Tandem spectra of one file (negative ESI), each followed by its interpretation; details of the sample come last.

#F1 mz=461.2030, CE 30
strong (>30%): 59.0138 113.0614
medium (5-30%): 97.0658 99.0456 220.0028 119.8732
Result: Fragments: 113.0614 C6H9O2-, 99.0456 C5H7O2-, 97.0658 C6H9O-, 59.0138 C2H3O2-. Ion formula C21H33O11-; adduct and structure open. RT = 10.8 min

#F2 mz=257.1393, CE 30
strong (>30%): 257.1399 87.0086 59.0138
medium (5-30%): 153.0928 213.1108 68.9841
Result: Assigned ions: 87.0086 C3H3O3-, 59.0138 C2H3O2-. Ion formula C13H21O5-; adduct and structure open. RT = 10.8 min

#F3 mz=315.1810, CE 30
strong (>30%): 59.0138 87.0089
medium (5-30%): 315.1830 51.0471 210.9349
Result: Ion formula C16H27O6-; adduct and structure open. RT = 10.8 min

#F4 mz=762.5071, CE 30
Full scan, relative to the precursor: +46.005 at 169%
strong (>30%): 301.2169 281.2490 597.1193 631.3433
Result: Fragment formulas: 301.2169 C20H29O2-, 281.2490 C18H33O2-. Lipid PE 38:6 (C43H74NO8P, [M-H]-); chains and positions are not fixed. RT = 10.8 min

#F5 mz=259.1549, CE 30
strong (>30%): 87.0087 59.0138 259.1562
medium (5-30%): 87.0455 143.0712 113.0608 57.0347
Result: Peaks explained: 87.0087 C3H3O3-, 59.0138 C2H3O2-. Ion formula C13H23O5-; adduct and structure open. RT = 10.8 min

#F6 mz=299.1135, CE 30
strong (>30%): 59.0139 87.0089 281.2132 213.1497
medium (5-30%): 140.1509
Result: Fragments: 87.0089 C3H3O3-, 59.0139 C2H3O2-. Ion formula C14H19O7-; adduct and structure open. RT = 10.8 min

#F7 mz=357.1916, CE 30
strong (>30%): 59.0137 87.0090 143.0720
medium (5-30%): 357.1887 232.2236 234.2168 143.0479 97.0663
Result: Fragment formulas: 87.0090 C3H3O3-, 59.0137 C2H3O2-. Ion formula C18H29O7-; adduct and structure open. RT = 10.9 min

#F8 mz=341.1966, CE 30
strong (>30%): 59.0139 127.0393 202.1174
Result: Ion formula C18H29O6-; adduct and structure open. RT = 10.9 min

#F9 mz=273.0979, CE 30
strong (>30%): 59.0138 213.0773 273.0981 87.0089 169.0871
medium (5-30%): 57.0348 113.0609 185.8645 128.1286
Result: Ion formula C12H17O7-; adduct and structure open. RT = 10.9 min

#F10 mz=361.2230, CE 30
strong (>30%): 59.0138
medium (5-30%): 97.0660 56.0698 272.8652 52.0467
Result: Ion formula C18H33O7-; adduct and structure open. RT = 10.8 min

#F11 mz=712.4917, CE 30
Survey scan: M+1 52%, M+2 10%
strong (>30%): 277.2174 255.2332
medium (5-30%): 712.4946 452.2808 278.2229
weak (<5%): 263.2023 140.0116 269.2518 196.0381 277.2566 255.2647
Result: Fragments: 277.2174 C18H29O2-, 263.2023 C17H27O2-, 255.2332 C16H31O2-, 140.0116 C2H7NO4P-. PE 16:0_18:3, C39H72NO8P, [M-H]-; phosphatidylethanolamine by its class-specific fragments. Double-bond positions are not determined. RT = 10.8 min

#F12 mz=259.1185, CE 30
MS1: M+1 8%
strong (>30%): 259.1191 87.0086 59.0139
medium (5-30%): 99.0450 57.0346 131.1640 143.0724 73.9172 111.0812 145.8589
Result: Ion formula C12H19O6-; adduct and structure open. RT = 10.9 min

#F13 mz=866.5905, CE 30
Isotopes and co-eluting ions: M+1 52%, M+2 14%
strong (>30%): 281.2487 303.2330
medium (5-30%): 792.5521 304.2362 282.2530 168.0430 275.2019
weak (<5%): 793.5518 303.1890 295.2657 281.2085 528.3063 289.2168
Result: [M+CH3COO]- of PC 18:1_20:4, C46H82NO8P (rule-based lipid annotation). Double-bond positions are not determined. RT = 10.9 min

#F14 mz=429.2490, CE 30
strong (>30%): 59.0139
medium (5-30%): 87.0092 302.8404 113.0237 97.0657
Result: Ion formula C22H37O8-; adduct and structure open. RT = 10.8 min

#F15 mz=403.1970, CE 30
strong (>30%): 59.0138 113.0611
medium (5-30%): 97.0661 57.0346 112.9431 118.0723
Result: Ion formula C19H31O9-; adduct and structure open. RT = 10.8 min

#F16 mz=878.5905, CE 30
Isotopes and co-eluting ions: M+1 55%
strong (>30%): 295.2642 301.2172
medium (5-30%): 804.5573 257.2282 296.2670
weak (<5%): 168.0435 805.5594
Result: Assigned ions: 804.5573 C46H79NO8P-, 301.2172 C20H29O2-, 295.2642 C19H35O2-, 257.2282 C19H29-. Head-group and chain ions give phosphatidylcholine: PC 19:1_20:5, C47H82NO8P, [M+CH3COO]-. RT = 10.8 min

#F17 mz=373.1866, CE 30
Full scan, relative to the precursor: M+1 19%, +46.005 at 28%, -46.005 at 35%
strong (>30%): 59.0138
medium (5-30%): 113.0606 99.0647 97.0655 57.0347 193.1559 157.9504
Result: Ion formula C18H29O8-; adduct and structure open. RT = 10.8 min

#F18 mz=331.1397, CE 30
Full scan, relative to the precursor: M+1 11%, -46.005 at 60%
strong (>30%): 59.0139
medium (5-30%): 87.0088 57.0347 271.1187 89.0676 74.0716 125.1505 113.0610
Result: Ion formula C15H23O8-; adduct and structure open. RT = 10.8 min

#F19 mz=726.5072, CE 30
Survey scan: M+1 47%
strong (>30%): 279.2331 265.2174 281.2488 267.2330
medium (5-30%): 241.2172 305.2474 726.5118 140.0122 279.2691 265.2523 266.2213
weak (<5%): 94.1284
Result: phosphatidylethanolamine; PE 35:3; C40H74NO8P; [M-H]-. RT = 10.9 min

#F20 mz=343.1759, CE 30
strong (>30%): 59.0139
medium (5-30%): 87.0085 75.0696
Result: Ion formula C17H27O7-; adduct and structure open. RT = 10.9 min

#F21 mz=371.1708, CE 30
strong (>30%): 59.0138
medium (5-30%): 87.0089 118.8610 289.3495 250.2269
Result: Ion formula C18H27O8-; adduct and structure open. RT = 10.8 min

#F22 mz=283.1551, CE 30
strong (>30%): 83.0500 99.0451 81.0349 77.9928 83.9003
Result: Peaks explained: 99.0451 C5H7O2-, 83.0500 C5H7O-. Ion formula C15H23O5-; adduct and structure open. RT = 10.9 min

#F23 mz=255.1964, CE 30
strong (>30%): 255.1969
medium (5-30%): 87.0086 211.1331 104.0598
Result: Assigned ions: 211.1331 C12H19O3-, 87.0086 C3H3O3-. Ion formula C15H27O3-; adduct and structure open. RT = 10.9 min

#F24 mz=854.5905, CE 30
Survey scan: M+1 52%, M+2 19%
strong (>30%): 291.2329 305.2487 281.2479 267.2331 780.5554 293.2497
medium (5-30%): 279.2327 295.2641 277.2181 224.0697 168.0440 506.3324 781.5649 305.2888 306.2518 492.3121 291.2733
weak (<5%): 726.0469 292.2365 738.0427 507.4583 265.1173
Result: Main product ions: 780.5554 C44H79NO8P-, 305.2487 C20H33O2-, 291.2329 C19H31O2-, 281.2479 C18H33O2-, 279.2327 C18H31O2-, 267.2331 C17H31O2-. Lipid: PC 37:4 (C45H82NO8P, [M+CH3COO]-). Only the total of carbons and double bonds is known. RT = 10.9 min

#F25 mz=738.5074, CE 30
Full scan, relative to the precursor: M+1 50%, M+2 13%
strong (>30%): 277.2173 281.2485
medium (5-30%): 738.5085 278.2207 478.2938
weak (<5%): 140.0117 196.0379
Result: PE 18:1_18:3, C41H74NO8P, [M-H]-; phosphatidylethanolamine by its class-specific fragments. RT = 10.9 min

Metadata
Organism: Caenorhabditis elegans
Acquired on: Thermo Orbitrap ID-X Tribrid
Study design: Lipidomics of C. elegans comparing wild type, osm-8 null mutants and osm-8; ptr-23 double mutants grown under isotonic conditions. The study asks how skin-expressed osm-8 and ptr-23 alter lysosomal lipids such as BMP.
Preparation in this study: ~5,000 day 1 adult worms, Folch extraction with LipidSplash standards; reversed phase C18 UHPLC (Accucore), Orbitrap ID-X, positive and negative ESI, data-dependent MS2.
Time: day 1 adult
Material: whole worms (day 1 adults)
Medium: NGM plates with OP50, 51 mM NaCl
Genotype: wild type
Method: negative mode lipidomics, C18
Dataset: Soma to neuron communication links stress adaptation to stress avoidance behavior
